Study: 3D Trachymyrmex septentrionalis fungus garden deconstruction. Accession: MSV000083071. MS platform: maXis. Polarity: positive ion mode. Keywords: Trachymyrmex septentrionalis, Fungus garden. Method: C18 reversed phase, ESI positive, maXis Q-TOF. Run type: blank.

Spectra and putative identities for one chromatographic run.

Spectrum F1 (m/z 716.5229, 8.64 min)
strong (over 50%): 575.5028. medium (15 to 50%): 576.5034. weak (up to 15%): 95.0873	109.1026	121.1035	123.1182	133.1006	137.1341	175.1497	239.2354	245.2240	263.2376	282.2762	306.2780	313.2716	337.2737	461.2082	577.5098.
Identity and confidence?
[M+H]+ of PE 34:2, C39H74NO8P (rule-based lipid annotation).

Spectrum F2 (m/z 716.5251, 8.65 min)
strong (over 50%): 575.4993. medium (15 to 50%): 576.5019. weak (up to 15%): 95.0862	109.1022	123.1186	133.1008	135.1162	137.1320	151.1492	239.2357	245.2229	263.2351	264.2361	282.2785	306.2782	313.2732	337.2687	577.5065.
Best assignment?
Ion C39H75NO8P+, likely [M+H]+ of C39H74NO8P; structure open. Class: Glycerophospholipids.

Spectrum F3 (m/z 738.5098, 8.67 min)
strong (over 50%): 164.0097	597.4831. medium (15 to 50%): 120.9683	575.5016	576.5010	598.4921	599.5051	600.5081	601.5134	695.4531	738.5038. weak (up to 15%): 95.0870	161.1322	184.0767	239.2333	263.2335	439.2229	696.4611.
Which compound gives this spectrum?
Composition C39H74NNaO8P+; not identified further. Class: Glycerophospholipids.

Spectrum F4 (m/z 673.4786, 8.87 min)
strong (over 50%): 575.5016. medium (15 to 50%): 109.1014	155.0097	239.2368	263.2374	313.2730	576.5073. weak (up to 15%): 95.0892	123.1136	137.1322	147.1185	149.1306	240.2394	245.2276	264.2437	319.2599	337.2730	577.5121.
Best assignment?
Ion C37H70O8P+, likely [M+H]+ of C37H69O8P; structure open. Class: Glycerophospholipids.

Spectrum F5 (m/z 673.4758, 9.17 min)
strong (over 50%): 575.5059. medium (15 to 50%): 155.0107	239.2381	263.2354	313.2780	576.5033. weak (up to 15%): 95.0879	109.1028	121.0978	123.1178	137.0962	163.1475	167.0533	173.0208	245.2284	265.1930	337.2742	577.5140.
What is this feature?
Ion C37H70O8P+, likely [M+H]+ of C37H69O8P; structure open. Class: Glycerophospholipids.

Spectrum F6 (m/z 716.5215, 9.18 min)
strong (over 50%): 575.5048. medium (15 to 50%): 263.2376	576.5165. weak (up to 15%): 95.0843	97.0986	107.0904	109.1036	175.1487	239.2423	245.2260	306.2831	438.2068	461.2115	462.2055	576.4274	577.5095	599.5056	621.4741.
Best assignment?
phosphatidylethanolamine; PE 34:2; C39H74NO8P; [M+H]+.

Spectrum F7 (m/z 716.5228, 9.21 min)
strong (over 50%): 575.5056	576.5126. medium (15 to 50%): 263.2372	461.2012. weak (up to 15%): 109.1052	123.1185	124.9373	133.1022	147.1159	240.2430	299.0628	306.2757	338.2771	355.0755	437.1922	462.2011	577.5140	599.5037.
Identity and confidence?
[M+H]+ of PE 34:2, C39H74NO8P (rule-based lipid annotation).

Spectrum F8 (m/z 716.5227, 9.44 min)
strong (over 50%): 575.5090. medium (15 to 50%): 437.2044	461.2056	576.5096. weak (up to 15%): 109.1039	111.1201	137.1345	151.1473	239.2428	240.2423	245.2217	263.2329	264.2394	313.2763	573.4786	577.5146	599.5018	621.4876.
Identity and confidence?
Lipid: PE 34:2 (C39H74NO8P, [M+H]+).

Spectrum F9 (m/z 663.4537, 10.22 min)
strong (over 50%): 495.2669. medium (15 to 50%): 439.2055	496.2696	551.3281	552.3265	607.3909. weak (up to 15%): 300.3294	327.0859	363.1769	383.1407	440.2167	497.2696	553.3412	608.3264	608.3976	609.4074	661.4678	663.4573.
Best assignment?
Tris(2,4-di-tert-butylphenyl)phosphate, C42H63O4P, [M+H]+, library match (level 2). SMILES O(c1ccc(C(C)(C)C)cc1C(C)(C)C)P(=O)(Oc1ccc(C(C)(C)C)cc1C(C)(C)C)Oc1ccc(C(C)(C)C)cc1C(C)(C)C Regioisomers cannot be ruled out by MS2. Compound class: Organic phosphoric acids and derivatives.

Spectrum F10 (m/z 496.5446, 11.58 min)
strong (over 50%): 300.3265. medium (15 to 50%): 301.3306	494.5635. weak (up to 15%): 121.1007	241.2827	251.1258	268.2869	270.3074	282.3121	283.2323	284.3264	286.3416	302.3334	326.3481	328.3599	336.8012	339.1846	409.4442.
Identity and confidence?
Composition C33H70NO+; not identified further.

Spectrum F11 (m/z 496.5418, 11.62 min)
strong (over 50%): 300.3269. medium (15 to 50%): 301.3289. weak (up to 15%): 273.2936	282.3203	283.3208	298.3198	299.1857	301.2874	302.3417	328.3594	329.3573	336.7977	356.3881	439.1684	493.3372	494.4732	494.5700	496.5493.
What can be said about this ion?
Composition C33H70NO+; not identified further.
